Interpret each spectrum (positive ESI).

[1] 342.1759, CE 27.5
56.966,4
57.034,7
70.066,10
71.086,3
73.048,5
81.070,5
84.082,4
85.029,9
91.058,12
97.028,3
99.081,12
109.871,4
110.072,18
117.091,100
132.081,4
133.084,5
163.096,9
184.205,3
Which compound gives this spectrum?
Ion C13H28NO9+, likely [M+NH4]+ of C13H24O9; structure open. (p = 0.94).
Peak assignments: 163.096 = C7H15O4+ | 117.091 = C6H13O2+ | 99.081 = C6H11O+ | 85.029 = C4H5O2+ | 81.070 = C6H9+ | 57.034 = C3H5O+

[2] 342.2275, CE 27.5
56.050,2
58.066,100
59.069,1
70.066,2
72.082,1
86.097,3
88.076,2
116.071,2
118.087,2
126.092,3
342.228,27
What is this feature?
No annotation.

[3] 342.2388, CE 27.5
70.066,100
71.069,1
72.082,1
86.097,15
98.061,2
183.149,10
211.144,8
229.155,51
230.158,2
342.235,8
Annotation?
Putatively diprotin A (C17H31N3O4, [M+H]+): CCC(C)C(N)C(=O)N1CCCC1C(=O)NC(C(=O)O)C(C)CC No standard was run, so an isomer is possible.
Peak assignments: 229.155 = C11H21N2O3+ | 211.144 = C11H19N2O2+ | 183.149 = C10H19N2O+ | 98.061 = C5H8NO+ | 86.097 = C5H12N+ | 70.066 = C4H8N+

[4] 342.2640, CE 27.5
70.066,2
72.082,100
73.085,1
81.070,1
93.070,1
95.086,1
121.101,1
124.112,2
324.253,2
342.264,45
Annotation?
Ion formula C19H36NO4+; adduct and structure open. Likely class: Fatty Acyls. (p = 0.98).
Peak assignments: 342.264 = C19H36NO4+ precursor | 72.082 = C4H10N+

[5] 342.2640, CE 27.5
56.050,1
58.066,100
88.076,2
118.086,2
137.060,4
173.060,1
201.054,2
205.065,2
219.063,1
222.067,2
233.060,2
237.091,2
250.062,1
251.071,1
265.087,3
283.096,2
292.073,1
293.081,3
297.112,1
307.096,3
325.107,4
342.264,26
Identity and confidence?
No confident match or formula.

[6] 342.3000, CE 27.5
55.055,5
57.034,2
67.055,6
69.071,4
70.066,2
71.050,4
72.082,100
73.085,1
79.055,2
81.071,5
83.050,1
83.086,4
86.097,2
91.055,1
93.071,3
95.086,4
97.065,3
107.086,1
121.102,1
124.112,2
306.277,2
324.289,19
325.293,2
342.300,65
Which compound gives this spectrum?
Ion C20H40NO3+, likely [M+H]+ of C20H39NO3; structure open. (p = 0.93).
Peak assignments: 342.300 = C20H40NO3+ precursor | 324.289 = C20H38NO2+ | 81.071 = C6H9+ | 72.082 = C4H10N+ | 69.071 = C5H9+ | 67.055 = C5H7+ | 55.055 = C4H7+
Candidates for C20H39NO3 [M+H]+, with the chance of each: 2-(pentadecanoylamino)pentanoic acid, CCCCCCCCCCCCCCC(=O)NC(CCC)C(=O)O (12%) | none of these (88%)

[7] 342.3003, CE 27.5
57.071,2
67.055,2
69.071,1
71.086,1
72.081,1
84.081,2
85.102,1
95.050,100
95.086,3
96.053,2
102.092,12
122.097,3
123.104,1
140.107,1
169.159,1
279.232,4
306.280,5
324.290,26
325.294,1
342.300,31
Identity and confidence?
Best ion formula, uncertain: C20H40NO3+. (p = 0.76).
Peak assignments: 342.300 = C20H40NO3+ precursor | 324.290 = C20H38NO2+ | 306.280 = C20H36NO+ | 279.232 = C18H31O2+ | 102.092 = C5H12NO+ | 95.050 = C6H7O+

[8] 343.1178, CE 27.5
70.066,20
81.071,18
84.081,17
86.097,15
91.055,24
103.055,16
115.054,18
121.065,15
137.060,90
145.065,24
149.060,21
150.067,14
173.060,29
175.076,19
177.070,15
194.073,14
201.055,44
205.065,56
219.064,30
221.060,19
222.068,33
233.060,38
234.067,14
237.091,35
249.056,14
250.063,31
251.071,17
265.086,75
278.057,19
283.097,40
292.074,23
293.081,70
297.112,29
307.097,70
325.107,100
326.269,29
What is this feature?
Formula only (level 4): ion C19H19O6+; adduct uncertain.
Peak assignments: 325.107 = C19H17O5+ | 307.097 = C19H15O4+ | 297.112 = C18H17O4+ | 293.081 = C18H13O4+ | 292.074 = C18H12O4+• | 283.097 = C17H15O4+ | 265.086 = C17H13O3+ | 251.071 = C16H11O3+ | 250.063 = C16H10O3+• | 249.056 = C16H9O3+ | 237.091 = C16H13O2+ | 233.060 = C16H9O2+ | 222.068 = C15H10O2+• | 221.060 = C15H9O2+ | 205.065 = C15H9O+ | 201.055 = C12H9O3+ | 194.073 = C14H10O+• | 177.070 = C14H9+ | 175.076 = C11H11O2+ | 173.060 = C11H9O2+ | 150.067 = C9H10O2+• | 149.060 = C9H9O2+ | 145.065 = C10H9O+ | 137.060 = C8H9O2+ | 121.065 = C8H9O+ | 115.054 = C9H7+ | 103.055 = C8H7+ | 91.055 = C7H7+ | 81.071 = C6H9+

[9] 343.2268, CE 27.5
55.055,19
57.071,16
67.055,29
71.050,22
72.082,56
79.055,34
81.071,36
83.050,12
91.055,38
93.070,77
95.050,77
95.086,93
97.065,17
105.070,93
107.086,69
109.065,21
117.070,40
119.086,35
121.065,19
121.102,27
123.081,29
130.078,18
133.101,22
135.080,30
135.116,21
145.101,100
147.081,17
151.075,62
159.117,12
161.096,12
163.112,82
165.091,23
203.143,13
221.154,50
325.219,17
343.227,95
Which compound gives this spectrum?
Ion formula C22H31O3+; adduct and structure open. (p = 1.00).
Peak assignments: 343.227 = C22H31O3+ precursor | 221.154 = C14H21O2+ | 203.143 = C14H19O+ | 165.091 = C10H13O2+ | 163.112 = C11H15O+ | 161.096 = C11H13O+ | 159.117 = C12H15+ | 151.075 = C9H11O2+ | 147.081 = C10H11O+ | 145.101 = C11H13+ | 135.116 = C10H15+ | 135.080 = C9H11O+ | 133.101 = C10H13+ | 130.078 = C10H10+• | 123.081 = C8H11O+ | 121.102 = C9H13+ | 121.065 = C8H9O+ | 119.086 = C9H11+ | 117.070 = C9H9+ | 109.065 = C7H9O+ | 107.086 = C8H11+ | 105.070 = C8H9+ | 97.065 = C6H9O+ | 95.086 = C7H11+ | 95.050 = C6H7O+ | 93.070 = C7H9+ | 91.055 = C7H7+ | 83.050 = C5H7O+ | 81.071 = C6H9+ | 79.055 = C6H7+ | 71.050 = C4H7O+ | 67.055 = C5H7+ | 57.071 = C4H9+ | 55.055 = C4H7+

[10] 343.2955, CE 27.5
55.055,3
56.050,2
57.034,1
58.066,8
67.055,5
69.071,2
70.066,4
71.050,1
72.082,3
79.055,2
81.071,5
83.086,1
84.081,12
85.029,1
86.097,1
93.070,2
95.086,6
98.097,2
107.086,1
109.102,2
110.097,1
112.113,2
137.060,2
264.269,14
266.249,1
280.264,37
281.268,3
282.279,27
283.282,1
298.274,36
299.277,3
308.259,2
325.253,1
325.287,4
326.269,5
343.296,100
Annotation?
Ion formula C19H39N2O3+; adduct and structure open. (p = 0.95).
Peak assignments: 343.296 = C19H39N2O3+ precursor | 326.269 = C19H36NO3+ | 325.287 = C19H37N2O2+ | 308.259 = C19H34NO2+ | 298.274 = C18H36NO2+ | 282.279 = C18H36NO+ | 280.264 = C18H34NO+ | 266.249 = C17H32NO+ | 264.269 = C18H34N+ | 137.060 = C8H9O2+ | 112.113 = C7H14N+ | 109.102 = C8H13+ | 98.097 = C6H12N+ | 95.086 = C7H11+ | 93.070 = C7H9+ | 84.081 = C5H10N+ | 83.086 = C6H11+ | 81.071 = C6H9+ | 79.055 = C6H7+ | 72.082 = C4H10N+ | 70.066 = C4H8N+ | 69.071 = C5H9+ | 67.055 = C5H7+ | 58.066 = C3H8N+ | 56.050 = C3H6N+ | 55.055 = C4H7+

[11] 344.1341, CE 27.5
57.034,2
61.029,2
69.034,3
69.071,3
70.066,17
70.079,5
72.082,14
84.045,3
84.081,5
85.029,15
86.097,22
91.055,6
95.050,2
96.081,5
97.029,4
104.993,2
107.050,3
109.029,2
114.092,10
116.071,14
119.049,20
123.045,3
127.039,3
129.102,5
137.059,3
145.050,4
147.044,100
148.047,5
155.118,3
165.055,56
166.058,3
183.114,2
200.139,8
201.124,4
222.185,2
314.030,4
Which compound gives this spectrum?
Ion formula C15H22NO8+; adduct and structure open. (p = 1.00).
Peak assignments: 165.055 = C9H9O3+ | 147.044 = C9H7O2+ | 119.049 = C8H7O+ | 97.029 = C5H5O2+ | 91.055 = C7H7+ | 85.029 = C4H5O2+

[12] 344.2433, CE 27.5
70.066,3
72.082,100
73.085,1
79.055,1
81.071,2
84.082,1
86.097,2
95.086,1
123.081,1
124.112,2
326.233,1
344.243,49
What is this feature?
Ion formula C18H34NO5+; adduct and structure open. (p = 0.99).
Peak assignments: 344.243 = C18H34NO5+ precursor | 72.082 = C4H10N+

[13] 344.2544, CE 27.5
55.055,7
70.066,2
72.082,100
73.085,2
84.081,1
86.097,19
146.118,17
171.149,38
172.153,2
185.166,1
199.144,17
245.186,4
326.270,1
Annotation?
Ion C17H34N3O4+, likely [M+H]+ of C17H33N3O4; structure open. Likely class: Polypeptides. (p = 1.00).
Peak assignments: 199.144 = C10H19N2O2+ | 171.149 = C9H19N2O+ | 146.118 = C7H16NO2+ | 86.097 = C5H12N+ | 72.082 = C4H10N+ | 55.055 = C4H7+
Candidates for C17H33N3O4 [M+H]+, with the chance of each: CCC(C)C(NC(=O)C(NC(=O)C(N)C(C)C)C(C)C)C(=O)OC (in silico) (10%) | none of these (90%)

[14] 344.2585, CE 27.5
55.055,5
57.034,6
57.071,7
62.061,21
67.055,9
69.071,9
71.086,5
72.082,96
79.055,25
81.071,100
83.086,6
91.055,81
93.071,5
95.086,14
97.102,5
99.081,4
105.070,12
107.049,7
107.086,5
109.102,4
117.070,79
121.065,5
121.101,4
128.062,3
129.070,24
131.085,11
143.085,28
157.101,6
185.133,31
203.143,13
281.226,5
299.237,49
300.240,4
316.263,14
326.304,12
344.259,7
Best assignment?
Ion formula C22H34NO2+; adduct and structure open. (p = 0.97).
Peak assignments: 344.259 = C22H34NO2+ precursor | 316.263 = C21H34NO+ | 299.237 = C21H31O+ | 281.226 = C21H29+ | 203.143 = C14H19O+ | 185.133 = C14H17+ | 157.101 = C12H13+ | 143.085 = C11H11+ | 131.085 = C10H11+ | 129.070 = C10H9+ | 121.065 = C8H9O+ | 117.070 = C9H9+ | 107.086 = C8H11+ | 107.049 = C7H7O+ | 105.070 = C8H9+ | 99.081 = C6H11O+ | 97.102 = C7H13+ | 95.086 = C7H11+ | 93.071 = C7H9+ | 91.055 = C7H7+ | 83.086 = C6H11+ | 81.071 = C6H9+ | 79.055 = C6H7+ | 72.082 = C4H10N+ | 71.086 = C5H11+ | 69.071 = C5H9+ | 67.055 = C5H7+ | 62.061 = C2H8NO+ | 57.071 = C4H9+ | 57.034 = C3H5O+ | 55.055 = C4H7+

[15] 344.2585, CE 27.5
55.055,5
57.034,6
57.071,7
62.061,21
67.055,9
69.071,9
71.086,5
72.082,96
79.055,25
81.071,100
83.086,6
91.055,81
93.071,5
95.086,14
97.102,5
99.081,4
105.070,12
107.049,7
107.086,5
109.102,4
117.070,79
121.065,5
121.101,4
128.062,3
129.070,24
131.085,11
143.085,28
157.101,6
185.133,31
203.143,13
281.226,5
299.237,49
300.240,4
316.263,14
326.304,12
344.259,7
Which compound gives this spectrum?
Ion formula C22H34NO2+; adduct and structure open. (p = 0.97).
Peak assignments: 344.259 = C22H34NO2+ precursor | 316.263 = C21H34NO+ | 299.237 = C21H31O+ | 281.226 = C21H29+ | 203.143 = C14H19O+ | 185.133 = C14H17+ | 157.101 = C12H13+ | 143.085 = C11H11+ | 131.085 = C10H11+ | 129.070 = C10H9+ | 121.065 = C8H9O+ | 117.070 = C9H9+ | 107.086 = C8H11+ | 107.049 = C7H7O+ | 105.070 = C8H9+ | 99.081 = C6H11O+ | 97.102 = C7H13+ | 95.086 = C7H11+ | 93.071 = C7H9+ | 91.055 = C7H7+ | 83.086 = C6H11+ | 81.071 = C6H9+ | 79.055 = C6H7+ | 72.082 = C4H10N+ | 71.086 = C5H11+ | 69.071 = C5H9+ | 67.055 = C5H7+ | 62.061 = C2H8NO+ | 57.071 = C4H9+ | 57.034 = C3H5O+ | 55.055 = C4H7+

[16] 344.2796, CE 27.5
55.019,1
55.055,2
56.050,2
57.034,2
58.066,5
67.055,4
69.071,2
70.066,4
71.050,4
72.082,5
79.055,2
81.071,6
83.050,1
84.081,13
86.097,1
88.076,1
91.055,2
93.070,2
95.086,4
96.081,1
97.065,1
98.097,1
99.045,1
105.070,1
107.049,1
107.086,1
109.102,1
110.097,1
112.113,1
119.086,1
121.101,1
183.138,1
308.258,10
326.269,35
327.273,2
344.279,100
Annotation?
Ion formula C19H38NO4+; adduct and structure open. (p = 1.00).
Peak assignments: 344.279 = C19H38NO4+ precursor | 326.269 = C19H36NO3+ | 308.258 = C19H34NO2+ | 107.086 = C8H11+ | 95.086 = C7H11+ | 93.070 = C7H9+ | 91.055 = C7H7+ | 84.081 = C5H10N+ | 81.071 = C6H9+ | 79.055 = C6H7+ | 72.082 = C4H10N+ | 71.050 = C4H7O+ | 70.066 = C4H8N+ | 69.071 = C5H9+ | 67.055 = C5H7+ | 58.066 = C3H8N+ | 57.034 = C3H5O+ | 56.050 = C3H6N+ | 55.055 = C4H7+

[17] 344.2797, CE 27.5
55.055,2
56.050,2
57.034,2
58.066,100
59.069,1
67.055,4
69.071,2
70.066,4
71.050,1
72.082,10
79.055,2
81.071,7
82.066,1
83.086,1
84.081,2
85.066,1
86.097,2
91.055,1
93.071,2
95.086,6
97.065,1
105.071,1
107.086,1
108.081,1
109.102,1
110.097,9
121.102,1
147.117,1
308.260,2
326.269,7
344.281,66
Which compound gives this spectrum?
Ion formula C19H38NO4+; adduct and structure open. (p = 0.99).
Peak assignments: 344.281 = C19H38NO4+ precursor | 326.269 = C19H36NO3+ | 110.097 = C7H12N+ | 95.086 = C7H11+ | 81.071 = C6H9+ | 72.082 = C4H10N+ | 58.066 = C3H8N+

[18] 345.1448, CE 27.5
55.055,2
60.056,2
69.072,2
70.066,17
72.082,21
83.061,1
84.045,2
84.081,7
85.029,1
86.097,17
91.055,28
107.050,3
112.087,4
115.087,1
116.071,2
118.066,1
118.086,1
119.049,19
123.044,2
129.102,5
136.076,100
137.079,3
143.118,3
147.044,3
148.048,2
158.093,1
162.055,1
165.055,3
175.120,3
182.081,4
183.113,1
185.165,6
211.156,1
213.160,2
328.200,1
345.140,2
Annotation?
[M+H]+ of C18H20N2O5. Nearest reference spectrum Tyr-Tyr, NC(Cc1ccc(O)cc1)C(=O)NC(Cc1ccc(O)cc1)C(=O)O; the fit is partial, so an isomer is as likely. Compound class: Carboxylic acids and derivatives.
Peak assignments: 182.081 = C9H12NO3+ | 165.055 = C9H9O3+ | 162.055 = C9H8NO2+ | 147.044 = C9H7O2+ | 136.076 = C8H10NO+ | 123.044 = C7H7O2+ | 119.049 = C8H7O+ | 118.066 = C8H8N+ | 107.050 = C7H7O+ | 91.055 = C7H7+
